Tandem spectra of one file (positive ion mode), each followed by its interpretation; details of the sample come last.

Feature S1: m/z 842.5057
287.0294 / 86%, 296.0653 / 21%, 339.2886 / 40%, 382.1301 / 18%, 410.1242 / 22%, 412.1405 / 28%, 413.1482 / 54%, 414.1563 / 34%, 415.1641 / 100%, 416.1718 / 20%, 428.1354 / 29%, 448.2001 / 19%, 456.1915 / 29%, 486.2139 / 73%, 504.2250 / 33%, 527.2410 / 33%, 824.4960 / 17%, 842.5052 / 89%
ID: No annotation. Observed at 8.1 min.

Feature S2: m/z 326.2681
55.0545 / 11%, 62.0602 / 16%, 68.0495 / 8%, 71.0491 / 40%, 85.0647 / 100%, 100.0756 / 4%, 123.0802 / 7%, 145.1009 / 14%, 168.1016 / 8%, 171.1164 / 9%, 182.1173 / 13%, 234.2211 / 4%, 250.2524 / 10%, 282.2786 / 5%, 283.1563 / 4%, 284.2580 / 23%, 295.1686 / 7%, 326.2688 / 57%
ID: Composition C19H36NO3+; not identified further. Observed at 8.1 min.
Assigned peaks: 326.2688 = C19H36NO3+ (precursor) | 284.2580 = C17H34NO2+ (C2H2O lost) | 282.2786 = C18H36NO+ (CO2 lost) | 250.2524 = C17H32N+ (C2H4O3 lost) | 234.2211 = C16H28N+ (C3H8O3 lost) | 182.1173 = C10H16NO2+ | 171.1164 = C13H15+ | 168.1016 = C9H14NO2+ | 145.1009 = C11H13+ | 123.0802 = C8H11O+ | 85.0647 = C5H9O+ | 71.0491 = C4H7O+ | 68.0495 = C4H6N+ | 62.0602 = C2H8NO+ | 55.0545 = C4H7+

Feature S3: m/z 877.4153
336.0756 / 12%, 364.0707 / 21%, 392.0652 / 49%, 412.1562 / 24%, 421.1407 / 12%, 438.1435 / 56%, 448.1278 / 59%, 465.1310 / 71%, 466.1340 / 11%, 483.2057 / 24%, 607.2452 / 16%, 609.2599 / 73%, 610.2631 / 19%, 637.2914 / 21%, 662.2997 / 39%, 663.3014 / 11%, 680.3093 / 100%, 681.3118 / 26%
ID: No confident match or formula. Observed at 8.4 min.

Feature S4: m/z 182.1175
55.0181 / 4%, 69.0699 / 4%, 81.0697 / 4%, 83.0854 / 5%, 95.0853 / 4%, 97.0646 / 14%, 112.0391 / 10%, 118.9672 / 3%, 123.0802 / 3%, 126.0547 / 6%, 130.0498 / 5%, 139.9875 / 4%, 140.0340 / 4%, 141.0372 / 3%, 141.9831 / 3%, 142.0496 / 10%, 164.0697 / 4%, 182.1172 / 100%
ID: Composition C10H16NO2+; not identified further. Observed at 8.4 min.
Assigned peaks: 182.1172 = C10H16NO2+ (precursor) | 126.0547 = C6H8NO2+ (C4H8 lost) | 123.0802 = C8H11O+ (C2H5NO lost) | 112.0391 = C5H6NO2+ (C5H10 lost) | 97.0646 = C6H9O+ (C4H7NO lost) | 95.0853 = C7H11+ (C3H5NO2 lost) | 83.0854 = C6H11+ (C4H5NO2 lost) | 81.0697 = C6H9+ | 69.0699 = C5H9+ | 55.0181 = C3H3O+

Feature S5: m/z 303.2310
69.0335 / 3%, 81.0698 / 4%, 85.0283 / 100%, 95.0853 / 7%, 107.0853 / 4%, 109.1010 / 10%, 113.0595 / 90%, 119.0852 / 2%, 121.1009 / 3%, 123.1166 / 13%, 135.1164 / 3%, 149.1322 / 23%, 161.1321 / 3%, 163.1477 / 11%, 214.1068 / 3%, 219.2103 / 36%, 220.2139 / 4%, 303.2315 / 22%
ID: Composition C20H31O2+; not identified further. Observed at 8.7 min.
Assigned peaks: 303.2315 = C20H31O2+ (precursor) | 219.2103 = C16H27+ (C4H4O2 lost) | 163.1477 = C12H19+ | 149.1322 = C11H17+ | 123.1166 = C9H15+ | 113.0595 = C6H9O2+ | 109.1010 = C8H13+ | 107.0853 = C8H11+ | 95.0853 = C7H11+ | 85.0283 = C4H5O2+

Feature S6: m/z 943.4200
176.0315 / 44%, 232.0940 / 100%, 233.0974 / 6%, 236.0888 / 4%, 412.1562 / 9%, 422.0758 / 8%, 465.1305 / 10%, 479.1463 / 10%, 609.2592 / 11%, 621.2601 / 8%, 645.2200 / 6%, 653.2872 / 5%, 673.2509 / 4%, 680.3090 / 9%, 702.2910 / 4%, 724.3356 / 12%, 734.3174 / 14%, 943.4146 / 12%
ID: Not annotated. Observed at 9.0 min.

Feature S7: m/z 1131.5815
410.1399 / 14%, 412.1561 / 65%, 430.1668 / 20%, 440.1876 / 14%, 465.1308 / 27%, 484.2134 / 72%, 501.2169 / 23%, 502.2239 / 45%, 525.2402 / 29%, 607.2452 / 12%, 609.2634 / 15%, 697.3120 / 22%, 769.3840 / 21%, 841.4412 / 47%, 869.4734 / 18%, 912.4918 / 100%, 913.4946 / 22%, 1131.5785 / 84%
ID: Unknown. Observed at 9.1 min.

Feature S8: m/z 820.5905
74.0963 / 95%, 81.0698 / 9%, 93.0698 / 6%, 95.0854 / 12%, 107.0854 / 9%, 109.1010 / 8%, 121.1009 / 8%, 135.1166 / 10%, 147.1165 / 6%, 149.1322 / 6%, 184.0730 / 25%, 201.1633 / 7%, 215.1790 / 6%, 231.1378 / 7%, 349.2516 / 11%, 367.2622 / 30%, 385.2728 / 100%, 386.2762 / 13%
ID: Composition C47H82NO10+; not identified further. Observed at 9.2 min.
Assigned peaks: 385.2728 = C25H37O3+ | 367.2622 = C25H35O2+ | 349.2516 = C25H33O+ | 231.1378 = C15H19O2+ | 215.1790 = C16H23+ | 201.1633 = C15H21+ | 184.0730 = C9H12O4+• | 149.1322 = C11H17+ | 147.1165 = C11H15+ | 135.1166 = C10H15+ | 109.1010 = C8H13+ | 107.0854 = C8H11+ | 95.0854 = C7H11+ | 93.0698 = C7H9+ | 81.0698 = C6H9+

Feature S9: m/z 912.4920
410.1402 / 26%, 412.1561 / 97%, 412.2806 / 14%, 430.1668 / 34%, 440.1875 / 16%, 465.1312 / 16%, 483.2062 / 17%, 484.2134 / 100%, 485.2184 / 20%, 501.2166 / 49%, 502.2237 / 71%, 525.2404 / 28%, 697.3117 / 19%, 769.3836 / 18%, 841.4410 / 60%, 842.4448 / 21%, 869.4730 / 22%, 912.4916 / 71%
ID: Not annotated. Observed at 9.5 min.

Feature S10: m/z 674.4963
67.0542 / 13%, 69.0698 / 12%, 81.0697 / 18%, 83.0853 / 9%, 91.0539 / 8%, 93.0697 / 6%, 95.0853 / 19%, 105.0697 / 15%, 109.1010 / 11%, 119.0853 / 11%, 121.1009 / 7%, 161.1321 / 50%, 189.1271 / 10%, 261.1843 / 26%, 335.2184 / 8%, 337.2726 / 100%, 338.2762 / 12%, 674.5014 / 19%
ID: Formula C40H64O7 ([M+NH4]+), rings plus double bonds: 9. No structure assigned. Observed at 9.8 min.
Assigned peaks: 674.5014 = C40H68NO7+ (precursor) | 337.2726 = C21H37O3+ | 261.1843 = C17H25O2+ | 189.1271 = C13H17O+ | 161.1321 = C12H17+ | 119.0853 = C9H11+ | 109.1010 = C8H13+ | 105.0697 = C8H9+ | 95.0853 = C7H11+ | 93.0697 = C7H9+ | 91.0539 = C7H7+ | 83.0853 = C6H11+ | 81.0697 = C6H9+ | 69.0698 = C5H9+ | 67.0542 = C5H7+

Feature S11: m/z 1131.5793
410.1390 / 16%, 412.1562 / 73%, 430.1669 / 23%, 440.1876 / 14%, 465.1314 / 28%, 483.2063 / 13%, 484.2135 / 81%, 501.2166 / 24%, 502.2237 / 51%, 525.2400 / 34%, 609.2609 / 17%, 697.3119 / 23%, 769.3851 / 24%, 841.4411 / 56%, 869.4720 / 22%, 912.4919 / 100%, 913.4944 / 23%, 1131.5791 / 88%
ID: Unknown. Observed at 9.9 min.

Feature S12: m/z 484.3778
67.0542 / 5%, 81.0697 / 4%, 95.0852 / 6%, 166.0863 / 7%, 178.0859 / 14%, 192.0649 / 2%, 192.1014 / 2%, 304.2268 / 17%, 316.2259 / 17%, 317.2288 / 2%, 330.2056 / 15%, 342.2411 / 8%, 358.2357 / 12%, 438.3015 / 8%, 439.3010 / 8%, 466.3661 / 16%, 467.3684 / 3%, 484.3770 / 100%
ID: Composition C31H50NO3+; not identified further. Observed at 10.1 min.
Assigned peaks: 484.3770 = C31H50NO3+ (precursor) | 466.3661 = C31H48NO2+ (H2O lost) | 358.2357 = C22H32NO3+ | 342.2411 = C22H32NO2+ | 330.2056 = C20H28NO3+ | 316.2259 = C20H30NO2+ | 304.2268 = C19H30NO2+ | 192.1014 = C11H14NO2+ | 192.0649 = C10H10NO3+ | 178.0859 = C10H12NO2+ | 166.0863 = C9H12NO2+ | 95.0852 = C7H11+ | 81.0697 = C6H9+ | 67.0542 = C5H7+

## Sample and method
Organism or sample type: Alternaria
MS platform: Q Exactive
Preparation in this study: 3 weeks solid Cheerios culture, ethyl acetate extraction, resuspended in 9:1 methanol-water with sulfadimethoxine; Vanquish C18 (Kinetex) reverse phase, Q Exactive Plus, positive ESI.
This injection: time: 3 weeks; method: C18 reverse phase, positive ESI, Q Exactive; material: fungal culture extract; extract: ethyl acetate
Data set: Chemical and Genetic Fungal Diversity
Tags: LCMS, ALTERNARIA
